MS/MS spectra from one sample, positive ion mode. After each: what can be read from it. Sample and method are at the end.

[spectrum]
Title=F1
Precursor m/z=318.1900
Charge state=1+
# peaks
{99.0436, 1.00} C5H7O2+,{97.0644, 0.42} C6H9O+,
{157.0855, 0.42} C8H13O3+ (C7H15NO3 lost),{115.0751, 0.35} C6H11O2+,
{101.0593, 0.18} C5H9O2+,{113.0593, 0.12} C6H9O2+,
{201.0542, 0.10},{123.0803, 0.08} C8H11O+ (C7H17NO5 lost),
{141.0910, 0.07} C8H13O2+ (C7H15NO4 lost),{169.0855, 0.06} C9H13O3+ (C6H15NO3 lost)
Composition C15H28NO6+; not identified further. (p = 0.99). RT 144 s.

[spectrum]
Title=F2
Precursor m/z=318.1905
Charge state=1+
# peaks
{99.0437, 1.00} C5H7O2+,{97.0644, 0.42} C6H9O+,
{157.0857, 0.41} C8H13O3+ (C7H15NO3 lost),{115.0751, 0.34} C6H11O2+,
{101.0594, 0.13} C5H9O2+,{123.0801, 0.07} C8H11O+ (C7H17NO5 lost),
{95.0852, 0.07} C7H11+,{141.0907, 0.06} C8H13O2+ (C7H15NO4 lost),
{169.0855, 0.06} C9H13O3+ (C6H15NO3 lost),{113.0595, 0.06} C6H9O2+
Composition C15H28NO6+; not identified further. (p = 0.98). RT 174 s.

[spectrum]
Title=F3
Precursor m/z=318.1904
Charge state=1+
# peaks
{99.0436, 1.00} C5H7O2+,{97.0644, 0.41} C6H9O+,
{157.0856, 0.37} C8H13O3+ (C7H15NO3 lost),{115.0751, 0.34} C6H11O2+,
{101.0594, 0.14} C5H9O2+,{113.0594, 0.09} C6H9O2+,
{141.0907, 0.08} C8H13O2+ (C7H15NO4 lost),{217.1259, 0.07},
{123.0804, 0.07} C8H11O+ (C7H17NO5 lost),{145.0493, 0.07} C6H9O4+ (C9H19NO2 lost)
C15H28NO6+; most likely C15H24O6 as [M+NH4]+. No structure assigned. (p = 0.92). RT 185 s.

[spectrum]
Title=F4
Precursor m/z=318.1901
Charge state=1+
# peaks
{99.0436, 1.00} C5H7O2+,{97.0643, 0.46} C6H9O+,
{157.0856, 0.41} C8H13O3+ (C7H15NO3 lost),{115.0750, 0.40} C6H11O2+,
{101.0593, 0.15} C5H9O2+,{113.0592, 0.11} C6H9O2+,
{123.0801, 0.10} C8H11O+ (C7H17NO5 lost),{141.0907, 0.09} C8H13O2+ (C7H15NO4 lost),
{95.0850, 0.08} C7H11+,{258.1783, 0.07}
C15H28NO6+; most likely C15H24O6 as [M+NH4]+. No structure assigned. (p = 0.93). RT 196 s.

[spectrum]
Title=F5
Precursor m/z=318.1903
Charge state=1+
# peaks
{99.0436, 1.00} C5H7O2+,{258.1777, 0.82},
{196.1328, 0.46} C11H18NO2+ (C4H10O4 lost),{157.0857, 0.41} C8H13O3+ (C7H15NO3 lost),
{97.0643, 0.40} C6H9O+,{115.0750, 0.30} C6H11O2+,
{257.1736, 0.16} C14H25O4+ (CH3NO2 lost),{259.1796, 0.16},
{101.0594, 0.12} C5H9O2+,{113.0595, 0.12} C6H9O2+
Composition C15H28NO6+; not identified further. (p = 0.99). RT 205 s.

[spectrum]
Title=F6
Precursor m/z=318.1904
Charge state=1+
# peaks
{99.0437, 1.00} C5H7O2+,{97.0645, 0.41} C6H9O+,
{157.0857, 0.34} C8H13O3+ (C7H15NO3 lost),{115.0751, 0.32} C6H11O2+,
{113.0595, 0.30} C6H9O2+,{101.0593, 0.14} C5H9O2+,
{123.0802, 0.09} C8H11O+ (C7H17NO5 lost),{141.0909, 0.07} C8H13O2+ (C7H15NO4 lost),
{111.0437, 0.07} C6H7O2+,{125.0600, 0.05} C7H9O2+ (C8H19NO4 lost)
C15H28NO6+; most likely C15H24O6 as [M+NH4]+. No structure assigned. (p = 0.93). RT 228 s.

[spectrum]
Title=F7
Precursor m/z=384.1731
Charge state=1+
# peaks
{253.0789, 1.00} C15H13N2S+ (C6H13NO2 lost),{384.1733, 0.86} C21H26N3O2S+ precursor,
{279.0947, 0.15} C17H15N2S+ (C4H11NO2 lost),{158.1174, 0.08} C8H16NO2+
C21H25N3O2S, seen as [M+H]+; assigned to Quetiapine, OCCOCCN1CCN(C2=Nc3ccccc3Sc3ccccc32)CC1. Likely class: Benzothiazepines. (p = 0.93). RT 230 s.
Chance of each structure for C21H25N3O2S [M+H]+: Quetiapine, OCCOCCN1CCN(C2=Nc3ccccc3Sc3ccccc32)CC1: 93%; none of these: 7%

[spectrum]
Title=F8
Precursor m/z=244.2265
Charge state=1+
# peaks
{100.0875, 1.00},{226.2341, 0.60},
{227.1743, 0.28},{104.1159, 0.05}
Composition C14H30NO2+; not identified further. (p = 0.97). RT 244 s.

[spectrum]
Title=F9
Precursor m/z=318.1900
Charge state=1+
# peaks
{99.0437, 1.00} C5H7O2+,{97.0644, 0.40} C6H9O+,
{157.0857, 0.35} C8H13O3+ (C7H15NO3 lost),{115.0751, 0.32} C6H11O2+,
{101.0594, 0.16} C5H9O2+,{113.0596, 0.11} C6H9O2+,
{123.0805, 0.07} C8H11O+ (C7H17NO5 lost),{141.0911, 0.07} C8H13O2+ (C7H15NO4 lost),
{125.0595, 0.06} C7H9O2+ (C8H19NO4 lost),{109.0648, 0.06} C7H9O+
Composition C15H28NO6+; not identified further. (p = 0.98). RT 248 s.

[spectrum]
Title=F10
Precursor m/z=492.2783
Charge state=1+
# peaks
{99.0438, 1.00} C5H7O2+,{97.0644, 0.72} C6H9O+,
{101.0594, 0.50} C5H9O2+,{113.0595, 0.49} C6H9O2+,
{131.0702, 0.47} C6H11O3+,{115.0751, 0.44} C6H11O2+,
{123.0802, 0.34} C8H11O+,{111.0801, 0.32} C7H11O+,
{95.0855, 0.21} C7H11+,{141.0910, 0.18} C8H13O2+
Composition C23H42NO10+; not identified further. (p = 0.95). RT 261 s.

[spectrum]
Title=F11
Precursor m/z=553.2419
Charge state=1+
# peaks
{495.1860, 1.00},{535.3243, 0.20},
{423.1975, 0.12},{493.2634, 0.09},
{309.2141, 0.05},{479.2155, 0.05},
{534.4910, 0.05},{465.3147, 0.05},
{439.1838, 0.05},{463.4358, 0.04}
No confident match or formula. RT 273 s.

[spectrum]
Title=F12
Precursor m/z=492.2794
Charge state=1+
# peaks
{99.0437, 1.00} C5H7O2+,{97.0644, 0.70} C6H9O+,
{113.0596, 0.50} C6H9O2+,{115.0751, 0.43} C6H11O2+,
{101.0593, 0.40} C5H9O2+,{131.0703, 0.38} C6H11O3+,
{123.0802, 0.35} C8H11O+,{111.0804, 0.27} C7H11O+,
{141.0907, 0.15} C8H13O2+,{125.0595, 0.13} C7H9O2+
Composition C23H42NO10+; not identified further. (p = 0.95). RT 276 s.

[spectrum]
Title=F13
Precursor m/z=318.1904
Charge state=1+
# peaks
{99.0436, 1.00} C5H7O2+,{97.0644, 0.44} C6H9O+,
{157.0856, 0.39} C8H13O3+ (C7H15NO3 lost),{115.0750, 0.39} C6H11O2+,
{101.0593, 0.12} C5H9O2+,{113.0593, 0.11} C6H9O2+,
{123.0801, 0.09} C8H11O+ (C7H17NO5 lost),{109.0644, 0.07} C7H9O+,
{141.0909, 0.07} C8H13O2+ (C7H15NO4 lost),{127.0751, 0.05} C7H11O2+ (C8H17NO4 lost)
C15H28NO6+; most likely C15H24O6 as [M+NH4]+. No structure assigned. (p = 0.93). RT 281 s.

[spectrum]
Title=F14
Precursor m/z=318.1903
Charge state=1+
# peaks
{99.0436, 1.00} C5H7O2+,{157.0856, 0.40} C8H13O3+ (C7H15NO3 lost),
{97.0643, 0.40} C6H9O+,{115.0749, 0.38} C6H11O2+,
{101.0592, 0.15} C5H9O2+,{113.0593, 0.12} C6H9O2+,
{123.0800, 0.10} C8H11O+ (C7H17NO5 lost),{141.0908, 0.08} C8H13O2+ (C7H15NO4 lost),
{169.0855, 0.08} C9H13O3+ (C6H15NO3 lost),{145.0495, 0.06} C6H9O4+ (C9H19NO2 lost)
C15H28NO6+; most likely C15H24O6 as [M+NH4]+. No structure assigned. (p = 0.93). RT 290 s.

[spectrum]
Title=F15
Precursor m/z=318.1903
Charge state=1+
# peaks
{99.0436, 1.00} C5H7O2+,{97.0644, 0.44} C6H9O+,
{157.0858, 0.38} C8H13O3+ (C7H15NO3 lost),{115.0751, 0.33} C6H11O2+,
{299.2006, 0.24},{101.0594, 0.12} C5H9O2+,
{113.0594, 0.11} C6H9O2+,{123.0802, 0.10} C8H11O+ (C7H17NO5 lost),
{141.0913, 0.07} C8H13O2+ (C7H15NO4 lost),{300.2039, 0.07}
C15H28NO6+; most likely C15H24O6 as [M+NH4]+. No structure assigned. (p = 0.92). RT 302 s.

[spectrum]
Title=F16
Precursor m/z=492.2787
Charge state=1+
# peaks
{99.0436, 1.00} C5H7O2+,{97.0643, 0.89} C6H9O+,
{115.0750, 0.55} C6H11O2+,{113.0594, 0.50} C6H9O2+,
{133.0856, 0.44} C6H13O3+,{101.0594, 0.44} C5H9O2+,
{131.0701, 0.44} C6H11O3+,{123.0803, 0.41} C8H11O+,
{111.0802, 0.36} C7H11O+,{103.0385, 0.29} C4H7O3+
Composition C23H42NO10+; not identified further. (p = 0.95). RT 308 s.

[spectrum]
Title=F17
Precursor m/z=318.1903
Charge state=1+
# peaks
{99.0436, 1.00} C5H7O2+,{97.0643, 0.43} C6H9O+,
{157.0856, 0.39} C8H13O3+ (C7H15NO3 lost),{115.0750, 0.33} C6H11O2+,
{101.0593, 0.16} C5H9O2+,{113.0595, 0.10} C6H9O2+,
{141.0909, 0.08} C8H13O2+ (C7H15NO4 lost),{123.0804, 0.08} C8H11O+ (C7H17NO5 lost),
{95.0850, 0.07} C7H11+,{169.0851, 0.06} C9H13O3+ (C6H15NO3 lost)
C15H28NO6+; most likely C15H24O6 as [M+NH4]+. No structure assigned. (p = 0.93). RT 312 s.

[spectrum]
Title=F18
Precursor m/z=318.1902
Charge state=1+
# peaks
{99.0436, 1.00} C5H7O2+,{157.0855, 0.44} C8H13O3+ (C7H15NO3 lost),
{97.0642, 0.44} C6H9O+,{115.0749, 0.38} C6H11O2+,
{101.0592, 0.16} C5H9O2+,{113.0592, 0.12} C6H9O2+,
{141.0904, 0.10} C8H13O2+ (C7H15NO4 lost),{123.0796, 0.09} C8H11O+ (C7H17NO5 lost),
{109.0645, 0.07} C7H9O+,{95.0852, 0.06} C7H11+
Composition C15H28NO6+; not identified further. (p = 0.99). RT 324 s.

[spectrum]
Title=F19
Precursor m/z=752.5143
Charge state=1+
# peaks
{133.0857, 1.00} C6H13O3+,{277.2156, 0.79} C18H29O2+,
{233.1896, 0.39} C16H25O+,{177.1119, 0.31} C8H17O4+,
{165.0908, 0.18} C10H13O2+,{121.0645, 0.13} C8H9O+,
{147.0802, 0.13} C10H11O+,{131.0701, 0.11} C6H11O3+,
{321.2423, 0.10} C20H33O3+,{209.1166, 0.09} C12H17O3+
C38H74NO13+; most likely C38H70O13 as [M+NH4]+. No structure assigned. (p = 0.98). RT 343 s.
Chance of each structure for C38H70O13 [M+NH4]+: CC(C)(C)CC(C)(C)c1ccc(OCCOCCOCCOCCOCCOCCOCCOCCOCCOCCOCCOCCO)cc1: 48%; CCCCCCCCc1ccc(OCCOCCOCCOCCOCCOCCOCCOCCOCCOCCOCCOCCO)cc1: 12%; none of these: 40%

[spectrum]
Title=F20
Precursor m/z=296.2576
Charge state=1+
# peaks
{279.2315, 1.00} C18H31O2+ (NH3 lost),{127.1116, 0.78} C8H15O+ (C10H19NO lost),
{135.1167, 0.34} C10H15+ (C8H19NO2 lost),{169.1222, 0.32} C10H17O2+ (C8H17N lost),
{109.1010, 0.26} C8H13+ (C10H21NO2 lost),{261.2211, 0.24} C18H29O+ (H2O + NH3 lost),
{296.2581, 0.21} C18H34NO2+ precursor,{153.1273, 0.18} C10H17O+ (C8H17NO lost),
{119.0854, 0.13} C9H11+ (C9H23NO2 lost),{137.0960, 0.09} C9H13O+ (C9H21NO lost)
Composition C18H34NO2+; not identified further. (p = 0.98). RT 349 s.

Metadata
MS platform: LTQ Velos ETD
Method: LC-MS/MS lipidomics positive mode
Run type: pooled QC
Dataset: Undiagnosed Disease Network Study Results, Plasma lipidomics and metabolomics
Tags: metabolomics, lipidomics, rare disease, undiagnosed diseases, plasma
